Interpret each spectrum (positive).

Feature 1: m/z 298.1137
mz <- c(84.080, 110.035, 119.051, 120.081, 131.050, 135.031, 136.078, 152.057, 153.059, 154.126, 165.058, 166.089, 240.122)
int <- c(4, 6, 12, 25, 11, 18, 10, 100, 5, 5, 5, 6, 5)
label <- c("C5H10N+", "C4H4N3O+ loss of C7H12N2O4", NA, "C8H10N+ loss of C3H6N4O5", NA, "C7H5NO2+•", NA, "C5H6N5O+ loss of C6H10O4", NA, NA, NA, NA, NA)
-> The ion is C11H16N5O5+. RT = 1.1 min

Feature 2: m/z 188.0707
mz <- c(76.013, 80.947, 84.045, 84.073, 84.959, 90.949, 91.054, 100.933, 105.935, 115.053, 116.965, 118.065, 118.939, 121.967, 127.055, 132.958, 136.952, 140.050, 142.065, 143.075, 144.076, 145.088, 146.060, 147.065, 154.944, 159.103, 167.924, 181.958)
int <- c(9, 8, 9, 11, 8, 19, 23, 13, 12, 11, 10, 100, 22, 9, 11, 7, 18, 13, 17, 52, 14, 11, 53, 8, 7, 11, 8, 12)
label <- c(NA, NA, "C4H6NO+ loss of C7H4O", NA, NA, NA, "C7H7+ loss of C4H3NO2", NA, NA, NA, NA, "C8H8N+ loss of C3H2O2", NA, NA, "C10H7+ loss of CH3NO2", NA, NA, "C10H6N+ loss of CH4O2", "C10H8N+ loss of CH2O2", NA, NA, NA, "C9H8NO+ loss of C2H2O", NA, NA, NA, NA, NA)
-> The ion is C11H10NO2+. RT = 2.0 min

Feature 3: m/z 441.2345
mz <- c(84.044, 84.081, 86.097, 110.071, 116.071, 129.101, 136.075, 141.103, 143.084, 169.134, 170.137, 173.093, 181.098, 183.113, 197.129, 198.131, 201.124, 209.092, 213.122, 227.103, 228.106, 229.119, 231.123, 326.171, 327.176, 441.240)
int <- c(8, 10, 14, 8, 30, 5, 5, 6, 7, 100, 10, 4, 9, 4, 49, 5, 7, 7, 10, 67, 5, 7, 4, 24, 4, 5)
label <- c("C4H6NO+", "C5H10N+", "C5H12N+", "C5H8N3+", "C5H10NO2+", NA, NA, "C7H13N2O+", NA, "C9H17N2O+", NA, "C7H13N2O3+", "C9H13N2O2+", "C9H15N2O2+", "C10H17N2O2+", NA, "C9H17N2O3+", "C10H13N2O3+", "C10H17N2O3+", "C10H15N2O4+", NA, "C10H17N2O4+", NA, "C15H24N3O5+ loss of C5H9NO2", NA, "C20H33N4O7+ precursor")
-> C20H33N4O7+; most likely C20H32N4O7 as [M+H]+. No structure assigned. Likely class: Polypeptides. RT = 2.3 min.
Ranked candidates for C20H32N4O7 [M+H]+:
  CC(C)C(NC(=O)C1CCCN1)C(=O)NC(CCC(=O)O)C(=O)N1CCCC1C(=O)O (in silico) (22%)
  other (78%)

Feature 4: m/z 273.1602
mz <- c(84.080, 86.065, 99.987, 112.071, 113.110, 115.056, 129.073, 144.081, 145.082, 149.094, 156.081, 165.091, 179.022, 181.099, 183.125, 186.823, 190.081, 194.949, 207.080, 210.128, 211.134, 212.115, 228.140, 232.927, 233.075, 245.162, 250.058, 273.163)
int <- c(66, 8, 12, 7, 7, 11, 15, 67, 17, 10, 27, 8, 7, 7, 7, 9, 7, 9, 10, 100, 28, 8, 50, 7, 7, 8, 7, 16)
label <- c("C5H10N+ loss of C11H11NO2", NA, NA, NA, NA, NA, NA, "C10H10N+ loss of C6H11NO2", NA, NA, "C11H10N+ loss of C5H11NO2", "C10H13O2+ loss of C6H8N2", NA, NA, NA, NA, NA, NA, NA, "C15H16N+ loss of CH5NO2", NA, NA, NA, NA, NA, NA, NA, "C16H21N2O2+ precursor")
-> The ion is C16H21N2O2+. RT = 3.2 min

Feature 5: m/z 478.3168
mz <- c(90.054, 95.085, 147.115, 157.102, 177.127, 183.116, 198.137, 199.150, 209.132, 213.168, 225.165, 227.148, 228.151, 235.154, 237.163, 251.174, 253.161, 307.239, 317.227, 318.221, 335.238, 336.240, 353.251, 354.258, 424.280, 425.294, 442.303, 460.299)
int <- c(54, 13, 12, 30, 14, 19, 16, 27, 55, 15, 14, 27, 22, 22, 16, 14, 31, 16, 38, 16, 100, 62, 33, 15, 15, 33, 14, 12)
label <- c(NA, "C7H11+", NA, "C12H13+", "C12H17O+", "C14H15+", NA, NA, "C16H17+", NA, "C17H21+", NA, "C16H20O+•", "C11H23O5+", "C18H21+", NA, NA, NA, "C24H29+ loss of C3H15NO6", NA, "C24H31O+ loss of C3H13NO5", "C16H34NO6+ loss of C11H10", NA, NA, "C24H40O6+•", "C27H39NO3+•", NA, NA)
-> The ion is C27H44NO6+. Likely class: Steroids and steroid derivatives. RT = 4.0 min

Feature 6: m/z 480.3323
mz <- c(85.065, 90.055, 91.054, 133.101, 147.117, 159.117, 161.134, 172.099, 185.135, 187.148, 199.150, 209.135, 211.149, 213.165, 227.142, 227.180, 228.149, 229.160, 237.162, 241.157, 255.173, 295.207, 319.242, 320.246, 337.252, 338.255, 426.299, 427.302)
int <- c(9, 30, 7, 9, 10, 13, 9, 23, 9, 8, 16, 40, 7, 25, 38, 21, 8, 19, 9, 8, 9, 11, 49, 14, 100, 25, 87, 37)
label <- c(NA, "C3H8NO2+", NA, "C10H13+", "C11H15+", "C12H15+", NA, NA, NA, "C14H19+", NA, NA, "C16H19+", "C16H21+", "C16H19O+", "C17H23+", NA, NA, "C18H21+", "C17H21O+", "C18H23O+", NA, "C24H31+ loss of C3H15NO6", NA, "C24H33O+ loss of C3H13NO5", NA, "C27H40NO3+ loss of 3 H2O", NA)
-> Neutral formula C27H45NO6 ([M+H]+); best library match Ala-CA, SMILES OC(=O)C(C)NC(=O)CCC(C)C1CCC2C3C(O)CC4CC(O)CCC4(C)C3CC(O)C12C. RT = 4.4 min

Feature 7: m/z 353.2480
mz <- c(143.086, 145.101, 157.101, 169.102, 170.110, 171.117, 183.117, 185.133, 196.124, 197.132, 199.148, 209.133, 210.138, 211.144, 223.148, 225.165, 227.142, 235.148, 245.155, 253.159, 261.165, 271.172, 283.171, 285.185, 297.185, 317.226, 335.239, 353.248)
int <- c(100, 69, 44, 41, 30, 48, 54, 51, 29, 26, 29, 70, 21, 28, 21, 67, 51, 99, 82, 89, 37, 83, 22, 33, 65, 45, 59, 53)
label <- c("C11H11+", "C11H13+", "C12H13+ loss of C12H20O2", NA, "C13H14+•", "C13H15+ loss of C11H18O2", "C14H15+ loss of C10H18O2", "C14H17+ loss of C10H16O2", "C15H16+•", "C15H17+ loss of C9H16O2", "C15H19+ loss of C9H14O2", "C16H17+ loss of C8H16O2", NA, NA, "C17H19+ loss of C7H14O2", "C17H21+ loss of C7H12O2", "C16H19O+ loss of C8H14O", "C18H19+ loss of C6H14O2", "C16H21O2+ loss of C8H12", "C18H21O+ loss of C6H12O", NA, NA, "C19H23O2+ loss of C5H10", "C19H25O2+ loss of C5H8", "C20H25O2+ loss of C4H8", "C24H29+ loss of 2 H2O", "C24H31O+ loss of H2O", "C24H33O2+ precursor")
-> The ion is C24H33O2+. Likely class: Steroids and steroid derivatives. Possibly formed in the source. RT = 4.4 min

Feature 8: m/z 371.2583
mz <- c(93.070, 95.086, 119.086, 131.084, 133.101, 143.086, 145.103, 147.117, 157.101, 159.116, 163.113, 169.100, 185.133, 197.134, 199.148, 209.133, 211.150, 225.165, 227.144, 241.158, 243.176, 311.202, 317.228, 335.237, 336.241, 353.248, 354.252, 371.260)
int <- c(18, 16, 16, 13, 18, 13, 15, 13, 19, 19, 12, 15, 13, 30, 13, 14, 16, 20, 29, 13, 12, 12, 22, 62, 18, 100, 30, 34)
label <- c("C7H9+", "C7H11+", "C9H11+", NA, "C10H13+", "C11H11+", NA, "C11H15+", "C12H13+", "C12H15+", NA, NA, "C14H17+ loss of C10H18O3", NA, "C15H19+ loss of C9H16O3", "C16H17+ loss of C8H18O3", NA, NA, "C16H19O+ loss of C8H16O2", "C17H21O+ loss of C7H14O2", "C17H23O+ loss of C7H12O2", "C21H27O2+ loss of C3H8O", "C24H29+ loss of 3 H2O", "C24H31O+ loss of 2 H2O", NA, "C24H33O2+ loss of H2O", NA, "C24H35O3+ precursor")
-> The ion is C24H35O3+. Possibly formed in the source. RT = 4.4 min

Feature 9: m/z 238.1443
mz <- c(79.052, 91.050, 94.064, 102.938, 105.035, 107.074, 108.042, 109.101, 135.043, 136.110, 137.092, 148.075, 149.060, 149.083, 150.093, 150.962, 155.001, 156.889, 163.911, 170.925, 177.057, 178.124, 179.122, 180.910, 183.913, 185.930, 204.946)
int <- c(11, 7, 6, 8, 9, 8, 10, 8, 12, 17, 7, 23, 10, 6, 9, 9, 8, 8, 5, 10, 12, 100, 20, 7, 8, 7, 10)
label <- c(NA, NA, NA, NA, NA, NA, NA, "C8H13+ loss of C5H7NO3", "C8H7O2+ loss of C5H13NO", NA, NA, "C9H10NO+ loss of C4H10O2", "C9H9O2+ loss of C4H11NO", NA, NA, NA, NA, NA, NA, NA, NA, "C11H16NO+ loss of C2H4O2", NA, NA, NA, NA, NA)
-> The ion is C13H20NO3+. RT = 4.6 min

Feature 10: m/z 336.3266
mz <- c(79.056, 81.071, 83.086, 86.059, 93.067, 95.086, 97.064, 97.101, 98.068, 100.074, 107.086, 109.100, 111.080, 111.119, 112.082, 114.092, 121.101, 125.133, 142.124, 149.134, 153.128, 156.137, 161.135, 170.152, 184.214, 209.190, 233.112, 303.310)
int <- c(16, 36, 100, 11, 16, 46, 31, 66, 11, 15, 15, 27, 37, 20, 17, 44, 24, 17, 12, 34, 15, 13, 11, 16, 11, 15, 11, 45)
label <- c(NA, "C6H9+", "C6H11+", NA, NA, "C7H11+", "C6H9O+", "C7H13+", NA, NA, "C8H11+", NA, "C7H11O+", NA, NA, "C6H12NO+", "C9H13+", "C9H17+", NA, NA, "C10H17O+ loss of C12H25N", NA, NA, NA, NA, "C14H25O+ loss of C8H17N", NA, NA)
-> The ion is C22H42NO+. RT = 6.8 min

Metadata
Species: Clostridium cadaveris
Acquired on: maXis
Material: bacterial culture
Method: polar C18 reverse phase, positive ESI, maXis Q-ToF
Medium: fecal culture medium with bile salts
Time: 72 h anaerobic incubation
Extract: methanol
Strain: Clostridium cadaveris CC88A
Study: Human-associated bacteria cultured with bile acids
